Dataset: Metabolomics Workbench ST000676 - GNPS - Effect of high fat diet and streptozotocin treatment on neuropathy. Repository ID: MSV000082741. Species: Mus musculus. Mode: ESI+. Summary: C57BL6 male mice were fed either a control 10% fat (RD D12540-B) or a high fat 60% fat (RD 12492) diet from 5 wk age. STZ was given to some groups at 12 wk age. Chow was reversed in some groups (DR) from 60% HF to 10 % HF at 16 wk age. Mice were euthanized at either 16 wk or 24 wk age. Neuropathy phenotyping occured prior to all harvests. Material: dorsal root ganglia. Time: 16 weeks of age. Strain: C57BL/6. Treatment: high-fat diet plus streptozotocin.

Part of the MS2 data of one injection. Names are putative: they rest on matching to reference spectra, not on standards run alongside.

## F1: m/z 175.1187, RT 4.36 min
70-100%: 175.118 [C6H15N4O2+ (precursor)] | 30-70%: 70.067 | 10-30%: 116.069 | 0-10%: 60.057, 68.051, 71.052, 72.082, 88.082, 112.089, 114.103 [C5H12N3+ loss of CH3NO2], 130.096, 133.096, 141.071, 158.091
Annotation: Level 2: Arginine | C6H14N4O2 | [M+H]+ | N=C(N)NCCCC(N)C(=O)O No standard was run, so an isomer is possible.

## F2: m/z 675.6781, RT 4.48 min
70-100%: 338.343 [C22H44NO+] | 30-70%: 675.680 [C44H87N2O2+ (precursor)] | 10-30%: 321.317 [C22H41O+] | 0-10%: 284.332 [C19H42N+], 285.335, 303.305 [C22H39+]
Annotation: Ion formula C44H87N2O2+; adduct and structure open.

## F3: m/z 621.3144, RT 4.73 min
70-100%: 621.314 [C33H51O7P2+ (precursor)] | 10-30%: 453.124 [C21H27O7P2+], 509.186 [C25H35O7P2+], 565.249 [C29H43O7P2+ loss of C4H8] | 0-10%: 215.143 [C15H19O+], 223.051 [C11H12O3P+], 241.061, 241.194, 243.175, 271.205 [C19H27O+], 279.113, 335.177 [C19H28O3P+], 397.063, 433.155 [C19H31O7P2+]
Annotation: C33H51O7P2+; most likely C33H50O7P2 as [M+H]+. No structure assigned. Class: Benzene and substituted derivatives.
Ranked candidates for C33H50O7P2 [M+H]+: CC(C)(C)c1ccc(OP2OCC3(CO2)COP(=O)(Oc2ccc(C(C)(C)C)cc2C(C)(C)C)OC3)c(C(C)(C)C)c1: 30%; CC(C)(C)c1ccc(OP2(=O)OCC3(CO2)COP(=O)(c2ccc(C(C)(C)C)cc2C(C)(C)C)OC3)c(C(C)(C)C)c1 (in silico): 4%; not listed: 66%

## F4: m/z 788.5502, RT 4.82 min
70-100%: 337.276, 788.550 [C42H79NO10P+ (precursor)] | 30-70%: 603.537 [C39H71O4+], 771.530 | 10-30%: 339.289 [C21H39O3+], 728.477, 728.518 [C40H75NO8P+ loss of C2H4O2] | 0-10%: 184.072, 398.378 [C28H48N+], 608.557 [C38H74NO4+], 728.398, 735.510, 753.489, 771.495
Annotation: PS 36:2, C42H78NO10P, [M+H]+; phosphatidylserine by its class-specific fragments.

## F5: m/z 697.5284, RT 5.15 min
70-100%: 697.528 [C37H75N2NaO6P+ (precursor)] | 10-30%: 514.459, 638.455 [C34H66NNaO6P+ loss of C3H9N] | 0-10%: 419.220
Annotation: [M+Na]+ of SM 32:1;O2, C37H75N2O6P.

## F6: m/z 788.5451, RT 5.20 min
70-100%: 599.511, 788.550 [C42H79NO10P+ (precursor)] | 30-70%: 398.438, 603.535 [C39H71O4+] | 10-30%: 184.073, 708.584, 728.423, 771.521 [C42H76O10P+ loss of NH3] | 0-10%: 370.363, 380.423 [C26H54N+], 647.520 [C40H71O6+], 728.408, 728.542, 730.566
Annotation: phosphatidylserine; PS 36:2; C42H78NO10P; [M+H]+.

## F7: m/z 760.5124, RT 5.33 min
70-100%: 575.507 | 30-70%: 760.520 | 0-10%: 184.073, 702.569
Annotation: Fragments are those of a phosphatidylserine. Mass fits PS 34:2, C40H74NO10P, as [M+H]+. Sum composition; the individual chains are not resolved.

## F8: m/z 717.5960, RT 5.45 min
70-100%: 717.593 [C40H82N2O6P+ (precursor)] | 30-70%: 184.073 [C5H15NO4P+] | 10-30%: 326.378 [C22H48N+], 327.384 | 0-10%: 197.074, 282.285, 312.367, 368.353, 426.249, 574.462, 574.485, 574.506, 700.519, 711.560
Annotation: SM 35:1;O2, C40H81N2O6P, [M+H]+; sphingomyelin by its class-specific fragments.

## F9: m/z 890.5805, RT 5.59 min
70-100%: 613.522 | 10-30%: 873.556, 890.581 [C46H85NO13P+ (precursor)] | 0-10%: 327.289 [C20H39O3+]
Annotation: Ion formula C46H85NO13P+; adduct and structure open. Class: Glycerophospholipids.

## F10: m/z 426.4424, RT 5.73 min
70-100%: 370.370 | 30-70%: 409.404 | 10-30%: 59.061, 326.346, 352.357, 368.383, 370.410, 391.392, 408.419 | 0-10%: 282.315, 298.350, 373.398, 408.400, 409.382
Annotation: Unassigned.

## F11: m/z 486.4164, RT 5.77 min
70-100%: 469.389 [C28H53O5+ loss of NH3], 486.418 [C28H56NO5+ (precursor)] | 30-70%: 253.288 [C18H37+], 353.306 [C22H41O3+] | 10-30%: 199.095 | 0-10%: 57.073, 71.087, 85.103, 99.116, 101.023 [C4H5O3+], 155.179 [C11H23+], 169.193, 183.207, 197.227 [C14H29+]
Annotation: C28H56NO5+; most likely C28H52O5 as [M+NH4]+. No structure assigned.

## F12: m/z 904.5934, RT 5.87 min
70-100%: 627.536 [C41H71O4+] | 10-30%: 887.569, 904.596 [C47H87NO13P+ (precursor)] | 0-10%: 341.306 [C21H41O3+]
Annotation: C47H87NO13P+; most likely C47H83O13P as [M+NH4]+. No structure assigned. Class: Glycerophospholipids.

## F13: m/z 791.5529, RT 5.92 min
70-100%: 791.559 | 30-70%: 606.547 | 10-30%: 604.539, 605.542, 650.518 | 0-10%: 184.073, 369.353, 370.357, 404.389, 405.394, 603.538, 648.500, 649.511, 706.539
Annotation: Unassigned.

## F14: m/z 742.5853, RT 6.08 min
70-100%: 724.572 [C42H78NO8+ loss of H2O] | 30-70%: 544.512, 562.521 [C36H68NO3+], 601.512 | 10-30%: 262.251 [C18H32N+] | 0-10%: 184.072, 280.271, 300.295, 532.505, 546.521, 580.523, 599.503, 600.513
Annotation: C42H80NO9+; most likely C42H79NO9 as [M+H]+. No structure assigned. Class: Sphingolipids.

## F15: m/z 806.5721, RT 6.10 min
70-100%: 806.571 [C46H81NO8P+ (precursor)] | 10-30%: 184.073 [C5H15NO4P+] | 0-10%: 86.097 [C5H12N+], 125.000 [C2H6O4P+], 166.062, 184.857, 184.961, 185.067, 185.168, 478.331, 496.343 [C31H46NO4+], 550.331 [C30H49NO6P+], 623.507, 803.997
Annotation: PC 38:6, C46H80NO8P, [M+H]+; phosphatidylcholine by its class-specific fragments.

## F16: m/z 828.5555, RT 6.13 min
70-100%: 828.555 [C46H80NNaO8P+ (precursor)] | 10-30%: 645.487, 769.481 [C43H71NaO8P+ loss of C3H9N] | 0-10%: 146.980, 623.506
Annotation: C46H80NNaO8P+; most likely C46H80NO8P as [M+Na]+. No structure assigned. Class: Glycerophospholipids.

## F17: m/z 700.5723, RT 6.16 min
70-100%: 682.565 | 30-70%: 264.269 [C18H34N+], 520.509 [C34H66NO2+], 700.574 [C40H78NO8+ (precursor)] | 10-30%: 502.500 [C34H64NO+] | 0-10%: 252.268, 282.279, 490.503, 504.518, 538.522 [C34H68NO3+]
Annotation: HexCer 18:1;O2/16:0, C40H77NO8, [M+H]+; hexosylceramide by its class-specific fragments.

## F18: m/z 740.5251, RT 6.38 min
70-100%: 599.505 [C39H67O4+] | 30-70%: 740.526 [C41H75NO8P+ (precursor)] | 10-30%: 313.274 [C19H37O3+]
Annotation: Ion formula C41H75NO8P+; adduct and structure open.

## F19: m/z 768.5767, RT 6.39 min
70-100%: 579.536 [C37H71O4+] | 10-30%: 627.528 | 0-10%: 626.528, 751.551 [C40H80O10P+ loss of NH3]
Annotation: Lipid: PG 34:0 (C40H79O10P, [M+NH4]+).

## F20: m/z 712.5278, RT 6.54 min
70-100%: 712.527 [C40H75NO7P+ (precursor)] | 10-30%: 325.276 [C23H35N+•], 337.275 [C21H37O3+], 388.263 | 0-10%: 323.259 [C20H35O3+], 339.287 [C21H39O3+], 374.241, 376.260 [C19H39NO4P+], 390.277, 448.281 [C22H43NO6P+], 460.280 [C23H43NO6P+], 462.302, 571.503, 571.530
Annotation: C40H75NO7P+; most likely C40H74NO7P as [M+H]+. No structure assigned. Class: Glycerophospholipids.

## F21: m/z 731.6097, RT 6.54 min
70-100%: 731.608 [C41H84N2O6P+ (precursor)] | 30-70%: 184.073 [C5H15NO4P+] | 10-30%: 713.598 [C41H82N2O5P+ loss of H2O] | 0-10%: 86.098, 125.000 [C2H6O4P+], 729.271
Annotation: Lipid: SM 36:1;O2 (C41H83N2O6P, [M+H]+).

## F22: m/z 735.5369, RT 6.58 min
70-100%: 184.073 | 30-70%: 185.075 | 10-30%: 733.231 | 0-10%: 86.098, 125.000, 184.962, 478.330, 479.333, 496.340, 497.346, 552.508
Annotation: No confident match or formula.

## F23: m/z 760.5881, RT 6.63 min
70-100%: 760.585 [C42H83NO8P+ (precursor)] | 10-30%: 184.072 [C5H15NO4P+] | 0-10%: 86.097 [C5H12N+], 124.999 [C2H6O4P+], 184.857, 184.964, 185.064, 185.168, 478.330, 496.341 [C24H51NO7P+], 504.344 [C26H51NO6P+], 522.357 [C26H53NO7P+], 577.521 [C37H69O4+], 758.160
Annotation: PC 34:1, C42H82NO8P, [M+H]+; phosphatidylcholine by its class-specific fragments.

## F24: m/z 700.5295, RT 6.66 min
70-100%: 700.531 [C39H75NO7P+ (precursor)] | 30-70%: 311.259 [C19H35O3+] | 10-30%: 313.275, 390.279 [C20H41NO4P+], 559.513 | 0-10%: 292.300 [C20H38N+], 305.287, 337.276, 339.290 [C21H39O3+], 362.247, 364.263 [C25H34NO+], 388.264, 434.267 [C21H41NO6P+], 682.521
Annotation: C39H75NO7P+; most likely C39H74NO7P as [M+H]+. No structure assigned. Class: Glycerophospholipids.

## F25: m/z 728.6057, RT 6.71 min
70-100%: 710.597 [C42H80NO7+ loss of H2O] | 30-70%: 264.269 [C18H34N+], 548.543, 728.607 [C42H82NO8+ (precursor)] | 10-30%: 530.532 | 0-10%: 252.268, 282.280 [C18H36NO+], 518.530, 532.545, 566.553 [C36H72NO3+]
Annotation: HexCer 18:1;O2/18:0, C42H81NO8, [M+H]+; hexosylceramide by its class-specific fragments. Double-bond positions are not determined.

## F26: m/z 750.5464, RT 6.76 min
70-100%: 361.274 [C23H37O3+], 390.278, 750.545 [C43H77NO7P+ (precursor)] | 30-70%: 609.526 [C41H69O3+] | 10-30%: 387.291, 484.284 [C25H43NO6P+], 732.534 [C43H75NO6P+ loss of H2O] | 0-10%: 203.180 [C15H23+], 269.227 [C20H29+], 292.301 [C20H38N+], 305.285 [C21H37O+], 364.262, 464.314 [C23H47NO6P+], 748.148
Annotation: C43H77NO7P+; most likely C43H76NO7P as [M+H]+. No structure assigned. Class: Glycerophospholipids.

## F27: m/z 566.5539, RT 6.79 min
70-100%: 548.541 [C36H70NO2+ loss of H2O] | 30-70%: 264.269 [C18H34N+], 566.550 [C36H72NO3+ (precursor)] | 10-30%: 282.281, 530.539 | 0-10%: 252.269 [C17H34N+], 284.284, 518.534
Annotation: Cer 18:1;O2/18:0, C36H71NO3, [M+H]+; ceramide by its class-specific fragments.

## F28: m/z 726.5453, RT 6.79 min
70-100%: 339.289 [C21H39O3+], 388.261, 585.525 [C39H69O3+], 726.545 [C41H77NO7P+ (precursor)] | 30-70%: 337.274 [C21H37O3+], 390.278 | 10-30%: 462.299 [C23H45NO6P+], 708.535 [C41H75NO6P+ loss of H2O] | 0-10%: 265.252 [C18H33O+], 290.285 [C20H36N+], 303.267, 308.294 [C20H38NO+], 460.283 [C23H43NO6P+], 724.227
Annotation: C41H77NO7P+; most likely C41H76NO7P as [M+H]+. No structure assigned. Class: Glycerophospholipids.

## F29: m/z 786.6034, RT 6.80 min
70-100%: 786.602 [C44H85NO8P+ (precursor)] | 10-30%: 184.072 [C5H15NO4P+] | 0-10%: 86.097, 124.999 [C2H6O4P+], 184.962, 504.347, 522.355 [C26H53NO7P+], 548.374, 603.538, 784.095
Annotation: [M+H]+ of PC 36:2, C44H84NO8P (rule-based lipid annotation). Sum composition; the individual chains are not resolved.

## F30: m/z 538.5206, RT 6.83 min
70-100%: 264.268 [C18H34N+], 520.510 [C34H66NO2+ loss of H2O] | 10-30%: 282.279 [C18H36NO+], 502.499 [C34H64NO+ loss of 2 H2O], 538.521 [C34H68NO3+ (precursor)] | 0-10%: 252.268 [C17H34N+], 283.048, 490.500
Annotation: Head-group and chain ions give ceramide: Cer 18:1;O2/16:0, C34H67NO3, [M+H]+.

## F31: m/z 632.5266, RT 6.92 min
70-100%: 615.503, 632.525 [C39H70NO5+ (precursor)] | 30-70%: 335.258 [C21H35O3+], 337.274 [C21H37O3+], 597.487 [C39H65O4+ loss of H2O + NH3] | 10-30%: 261.221 [C18H29O+] | 0-10%: 121.102, 135.115, 149.129, 163.150, 233.233, 263.241, 317.257, 505.438
Annotation: [M+NH4]+ of DG 18:2_18:3, C39H66O5 (rule-based lipid annotation). Chain lengths come from the fragments; sn-positions and double-bond positions are open.

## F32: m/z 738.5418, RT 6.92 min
70-100%: 738.546 [C42H77NO7P+ (precursor)] | 10-30%: 361.276 [C26H35N+•], 378.278 | 0-10%: 161.135, 203.178 [C15H23+], 263.254, 269.224, 280.300 [C19H38N+], 293.289, 452.324, 484.279 [C25H43NO6P+], 597.528, 720.522, 736.194
Annotation: C42H77NO7P+; most likely C42H76NO7P as [M+H]+. No structure assigned. Class: Glycerophospholipids.

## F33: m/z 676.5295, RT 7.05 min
70-100%: 676.530 [C37H75NO7P+ (precursor)] | 30-70%: 285.242 [C17H33O3+], 313.274 [C19H37O3+] | 10-30%: 364.261, 392.294 [C20H43NO4P+], 535.509 [C35H67O3+] | 0-10%: 257.246, 266.283 [C18H36N+], 279.268 [C19H35O+], 294.314 [C20H40N+], 307.298 [C21H39O+], 408.251 [C19H39NO6P+], 436.287, 658.521
Annotation: C37H75NO7P+; most likely C37H74NO7P as [M+H]+. No structure assigned. Class: Glycerophospholipids.
